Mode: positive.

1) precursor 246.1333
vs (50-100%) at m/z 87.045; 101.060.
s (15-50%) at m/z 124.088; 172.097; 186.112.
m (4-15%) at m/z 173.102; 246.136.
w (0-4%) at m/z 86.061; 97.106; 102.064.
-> C11H20NO5+; most likely C11H19NO5 as [M+H]+. No structure assigned. Likely class: Carboxylic acids and derivatives. (p = 0.92). It comes off at 356 s.
Possible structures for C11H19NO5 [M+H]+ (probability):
  CCC(=O)OCCN(CCOC(C)=O)C(C)=O (in silico) 0.14
  CCC(=O)N(CCOC(C)=O)CCOC(C)=O (in silico) 0.05
  other 0.81
Peak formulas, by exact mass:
  m/z 246.136 precursor
  m/z 186.112 C9H16NO3+
  m/z 172.097 C8H14NO3+
  m/z 101.060 C5H9O2+
  m/z 87.045 C4H7O2+

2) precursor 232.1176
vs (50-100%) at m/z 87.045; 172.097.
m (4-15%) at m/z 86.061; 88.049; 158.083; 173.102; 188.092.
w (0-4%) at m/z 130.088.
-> C10H18NO5+; most likely C10H17NO5 as [M+H]+. No structure assigned. Likely class: Carboxylic acids and derivatives. (p = 0.98). It comes off at 357 s.
Possible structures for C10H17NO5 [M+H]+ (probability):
  2-[acetyl(2-acetyloxyethyl)amino]ethyl acetate, CC(=O)OCCN(CCOC(C)=O)C(C)=O 0.32
  other 0.68
Peak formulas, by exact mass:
  m/z 188.092 C8H14NO4+
  m/z 172.097 C8H14NO3+
  m/z 87.045 C4H7O2+

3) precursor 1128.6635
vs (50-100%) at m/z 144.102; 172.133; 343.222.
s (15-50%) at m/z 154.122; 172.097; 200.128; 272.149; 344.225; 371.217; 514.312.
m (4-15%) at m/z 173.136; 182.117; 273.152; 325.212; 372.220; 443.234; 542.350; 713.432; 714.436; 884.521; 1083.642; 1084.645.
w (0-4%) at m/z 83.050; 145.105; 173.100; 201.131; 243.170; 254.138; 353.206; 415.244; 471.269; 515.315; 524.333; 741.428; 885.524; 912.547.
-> [M+NH4]+ of valinomycin (C54H90N6O18); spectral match. CC1OC(=O)C(C(C)C)NC(=O)C(C(C)C)OC(=O)C(C(C)C)NC(=O)C(C)OC(=O)C(C(C)C)NC(=O)C(C(C)C)OC(=O)C(C(C)C)NC(=O)C(C)OC(=O)C(C(C)C)NC(=O)C(C(C)C)OC(=O)C(C(C)C)NC1=O. (Organic acids and derivatives > Peptidomimetics). It comes off at 361 s.
Peak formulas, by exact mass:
  m/z 1083.642 C53H91N6O17+
  m/z 371.217 C18H31N2O6+
  m/z 343.222 C17H31N2O5+
  m/z 325.212 C17H29N2O4+
  m/z 272.149 C13H22NO5+
  m/z 254.138 C13H20NO4+
  m/z 243.170 C12H23N2O3+
  m/z 200.128 C10H18NO3+
  m/z 182.117 C10H16NO2+
  m/z 172.133 C9H18NO2+
  m/z 172.097 C8H14NO3+
  m/z 154.122 C9H16NO+
  m/z 144.102 C7H14NO2+

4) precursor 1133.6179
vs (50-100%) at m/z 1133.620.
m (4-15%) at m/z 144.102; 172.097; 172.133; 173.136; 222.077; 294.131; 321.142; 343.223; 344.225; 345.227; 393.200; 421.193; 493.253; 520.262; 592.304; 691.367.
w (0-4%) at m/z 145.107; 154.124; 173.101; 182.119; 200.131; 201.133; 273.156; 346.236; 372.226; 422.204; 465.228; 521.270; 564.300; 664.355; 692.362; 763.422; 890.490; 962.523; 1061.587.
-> C54H90N6NaO18+; most likely C54H90N6O18 as [M+Na]+. No structure assigned. (p = 0.94). It comes off at 366 s.
Possible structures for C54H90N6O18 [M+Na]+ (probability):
  valinomycin, CC1OC(=O)C(C(C)C)N=C(O)C(C(C)C)OC(=O)C(C(C)C)N=C(O)C(C)OC(=O)C(C(C)C)N=C(O)C(C(C)C)OC(=O)C(C(C)C)N=C(O)C(C)OC(=O)C(C(C)C)N=C(O)C(C(C)C)OC(=O)C(C(C)C)N=C1O 0.11
  CC1OC(=O)C(C(C)C)NC(=O)C(C(C)C)NC(=O)C(C(C)C)OC(=O)C(C)OC(=O)C(C(C)C)NC(=O)C(C(C)C)OC(=O)C(C(C)C)NC(=O)C(C)OC(=O)C(C(C)C)NC(=O)C(C(C)C)OC(=O)C(C(C)C)NC1=O 0.04
  CC1NC(=O)C(C(C)C)OC(=O)C(C(C)C)NC(=O)C(C(C)C)OC(=O)C(C)NC(=O)C(C(C)C)OC(=O)C(C(C)C)NC(=O)C(C(C)C)OC(=O)C(C)NC(=O)C(C(C)C)OC(=O)C(C(C)C)NC(=O)C(C(C)C)OC1=O (in silico) 0.03
  other 0.82
Peak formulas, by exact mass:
  m/z 1133.620 precursor
  m/z 372.226 C19H31N3NaO3+
  m/z 346.236 C19H33NNaO3+
  m/z 344.225 C24H28N2+•
  m/z 321.142 C14H22N2NaO5+
  m/z 294.131 C13H21NNaO5+
  m/z 222.077 C12H8N5+
  m/z 200.131 C13H16N2+•
  m/z 172.133 C9H18NO2+
  m/z 172.097 C8H14NO3+
  m/z 154.124 C9H16NO+
  m/z 144.102 C7H14NO2+

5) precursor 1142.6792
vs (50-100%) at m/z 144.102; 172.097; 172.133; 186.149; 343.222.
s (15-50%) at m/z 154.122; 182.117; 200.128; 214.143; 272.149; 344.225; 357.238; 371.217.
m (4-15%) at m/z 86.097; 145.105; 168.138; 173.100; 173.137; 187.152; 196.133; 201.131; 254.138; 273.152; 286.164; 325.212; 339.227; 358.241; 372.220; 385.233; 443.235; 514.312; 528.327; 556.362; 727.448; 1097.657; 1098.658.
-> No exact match. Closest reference: valinomycin, CC1OC(=O)C(C(C)C)NC(=O)C(C(C)C)OC(=O)C(C(C)C)NC(=O)C(C)OC(=O)C(C(C)C)NC(=O)C(C(C)C)OC(=O)C(C(C)C)NC(=O)C(C)OC(=O)C(C(C)C)NC(=O)C(C(C)C)OC(=O)C(C(C)C)NC1=O ([M+NH4]+ 1128.6650), shifted by +14.0157 (+CH2). 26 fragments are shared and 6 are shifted. Formula C55H92N6O18, [M+NH4]+. The formula is firmer than the structure. It comes off at 378 s.
Peak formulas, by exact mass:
  m/z 1098.658 C53H92N7O17+
  m/z 1097.657 C54H93N6O17+
  m/z 385.233 C19H33N2O6+
  m/z 371.217 C18H31N2O6+
  m/z 357.238 C18H33N2O5+
  m/z 343.222 C17H31N2O5+
  m/z 339.227 C18H31N2O4+
  m/z 325.212 C17H29N2O4+
  m/z 286.164 C14H24NO5+
  m/z 272.149 C13H22NO5+
  m/z 254.138 C13H20NO4+
  m/z 214.143 C11H20NO3+
  m/z 200.128 C10H18NO3+
  m/z 196.133 C11H18NO2+
  m/z 186.149 C10H20NO2+
  m/z 182.117 C10H16NO2+
  m/z 172.133 C9H18NO2+
  m/z 172.097 C8H14NO3+
  m/z 168.138 C10H18NO+
  m/z 154.122 C9H16NO+
  m/z 144.102 C7H14NO2+
  m/z 86.097 C5H12N+

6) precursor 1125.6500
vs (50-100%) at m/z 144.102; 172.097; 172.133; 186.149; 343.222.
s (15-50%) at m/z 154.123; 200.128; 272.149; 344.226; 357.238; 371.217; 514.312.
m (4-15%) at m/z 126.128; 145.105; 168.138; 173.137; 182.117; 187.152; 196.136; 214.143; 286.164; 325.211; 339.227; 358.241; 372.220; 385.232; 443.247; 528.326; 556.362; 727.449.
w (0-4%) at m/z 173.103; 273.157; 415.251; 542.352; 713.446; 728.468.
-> Best ion formula, uncertain: C55H93N6O18+. Likely class: Peptidomimetics. (p = 0.80). It comes off at 390 s.
Peak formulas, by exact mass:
  m/z 371.217 C18H31N2O6+
  m/z 357.238 C18H33N2O5+
  m/z 343.222 C17H31N2O5+
  m/z 339.227 C18H31N2O4+
  m/z 325.211 C15H27N5O3+•
  m/z 286.164 C14H24NO5+
  m/z 272.149 C13H22NO5+
  m/z 214.143 C11H20NO3+
  m/z 200.128 C10H18NO3+
  m/z 186.149 C10H20NO2+
  m/z 182.117 C10H16NO2+
  m/z 172.133 C9H18NO2+
  m/z 172.097 C8H14NO3+
  m/z 168.138 C10H18NO+
  m/z 154.123 C9H16NO+
  m/z 144.102 C7H14NO2+
  m/z 126.128 C8H16N+

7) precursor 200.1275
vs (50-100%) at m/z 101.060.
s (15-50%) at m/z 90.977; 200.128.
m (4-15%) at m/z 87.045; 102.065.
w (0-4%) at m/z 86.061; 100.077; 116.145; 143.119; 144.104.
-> Ion formula C10H18NO3+; adduct and structure open. (p = 0.98). It comes off at 434 s.
Peak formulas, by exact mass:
  m/z 200.128 precursor
  m/z 101.060 C5H9O2+
  m/z 87.045 C4H7O2+

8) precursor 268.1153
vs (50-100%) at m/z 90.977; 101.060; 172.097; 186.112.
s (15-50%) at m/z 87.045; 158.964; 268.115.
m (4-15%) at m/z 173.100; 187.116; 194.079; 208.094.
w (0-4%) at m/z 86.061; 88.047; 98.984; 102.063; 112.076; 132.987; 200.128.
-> Ion formula C11H19NNaO5+; adduct and structure open. Another ion of the same compound would help confirm this. (p = 0.96). It comes off at 435 s.
Peak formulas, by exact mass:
  m/z 268.115 precursor
  m/z 208.094 C9H15NNaO3+
  m/z 194.079 C8H13NNaO3+
  m/z 186.112 C9H16NO3+
  m/z 172.097 C8H14NO3+
  m/z 101.060 C5H9O2+
  m/z 87.045 C4H7O2+

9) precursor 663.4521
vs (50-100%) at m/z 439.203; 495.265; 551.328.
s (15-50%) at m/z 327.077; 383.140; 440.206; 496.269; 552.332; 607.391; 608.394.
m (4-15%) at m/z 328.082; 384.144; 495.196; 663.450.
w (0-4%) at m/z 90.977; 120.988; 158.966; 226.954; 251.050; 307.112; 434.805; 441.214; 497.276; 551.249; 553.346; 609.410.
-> Level 2: Tris(2,4-di-tert-butylphenyl)phosphate | C42H63O4P | [M+H]+ | CC(C)(C)c1ccc(OP(=O)(Oc2ccc(C(C)(C)C)cc2C(C)(C)C)Oc2ccc(C(C)(C)C)cc2C(C)(C)C)c(C(C)(C)C)c1. Belongs to Organic acids and derivatives > Organic phosphoric acids and derivatives. It comes off at 442 s.
Peak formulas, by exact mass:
  m/z 663.450 precursor
  m/z 607.391 C38H56O4P+
  m/z 551.328 C34H48O4P+
  m/z 495.265 C30H40O4P+
  m/z 439.203 C26H32O4P+
  m/z 383.140 C22H24O4P+
  m/z 327.077 C18H16O4P+

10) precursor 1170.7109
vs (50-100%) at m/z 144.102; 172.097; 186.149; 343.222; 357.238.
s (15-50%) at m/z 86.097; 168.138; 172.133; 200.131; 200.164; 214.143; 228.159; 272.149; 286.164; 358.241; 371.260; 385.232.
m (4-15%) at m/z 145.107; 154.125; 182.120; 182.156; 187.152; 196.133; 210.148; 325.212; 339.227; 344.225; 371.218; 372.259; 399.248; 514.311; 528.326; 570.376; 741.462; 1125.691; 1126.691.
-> C57H100N7O18+; most likely C57H96N6O18 as [M+NH4]+. No structure assigned. (p = 0.96). It comes off at 453 s.
Peak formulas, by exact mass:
  m/z 1125.691 C56H97N6O17+
  m/z 385.232 C19H33N2O6+
  m/z 371.260 C13H35N6O6+
  m/z 357.238 C18H33N2O5+
  m/z 343.222 C17H31N2O5+
  m/z 325.212 C17H29N2O4+
  m/z 286.164 C14H24NO5+
  m/z 272.149 C13H22NO5+
  m/z 228.159 C12H22NO3+
  m/z 214.143 C11H20NO3+
  m/z 210.148 C12H20NO2+
  m/z 200.164 C11H22NO2+
  m/z 200.131 C13H16N2+•
  m/z 196.133 C11H18NO2+
  m/z 186.149 C10H20NO2+
  m/z 172.133 C9H18NO2+
  m/z 172.097 C8H14NO3+
  m/z 168.138 C10H18NO+
  m/z 144.102 C7H14NO2+
  m/z 86.097 C5H12N+

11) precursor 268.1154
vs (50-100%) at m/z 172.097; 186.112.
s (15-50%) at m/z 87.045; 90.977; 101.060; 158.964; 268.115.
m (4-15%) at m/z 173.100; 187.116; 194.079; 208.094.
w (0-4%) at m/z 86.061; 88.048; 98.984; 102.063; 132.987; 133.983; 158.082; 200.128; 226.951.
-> Ion formula C11H19NNaO5+; adduct and structure open. Another ion of the same compound would help confirm this. (p = 0.93). It comes off at 459 s.
Peak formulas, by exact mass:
  m/z 268.115 precursor
  m/z 208.094 C9H15NNaO3+
  m/z 194.079 C8H13NNaO3+
  m/z 186.112 C9H16NO3+
  m/z 172.097 C8H14NO3+
  m/z 101.060 C5H9O2+
  m/z 87.045 C4H7O2+

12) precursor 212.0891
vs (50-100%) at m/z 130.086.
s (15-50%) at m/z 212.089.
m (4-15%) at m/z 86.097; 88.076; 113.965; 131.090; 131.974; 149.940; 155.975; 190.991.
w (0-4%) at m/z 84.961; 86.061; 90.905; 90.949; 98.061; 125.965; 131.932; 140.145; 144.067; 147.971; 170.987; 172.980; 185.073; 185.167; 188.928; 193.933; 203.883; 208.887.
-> C8H15NNaO4+; most likely C8H15NO4 as [M+Na]+. No structure assigned. Likely class: Carboxylic acids and derivatives. (p = 0.93). It comes off at 476 s.
Possible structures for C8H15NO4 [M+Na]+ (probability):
  CC(=O)OCCN(CCO)C(C)=O (in silico) 0.19
  other 0.81
Peak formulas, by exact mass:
  m/z 212.089 precursor
  m/z 130.086 C6H12NO2+
  m/z 88.076 C4H10NO+
  m/z 86.097 C5H12N+

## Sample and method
Species: Rothia sp.
Acquired on: Q-Exactive
Preparation in this study: Methanol extracts of Rothia isolates analysed by non-targeted LC-MS/MS on a Q-Exactive.
Strain: isolate 32
Extract: methanol
Data set: Rothia Isolates
Tags: Metabolic profile, Rothia, Valinomycin, non-targeted LC-MS/MS
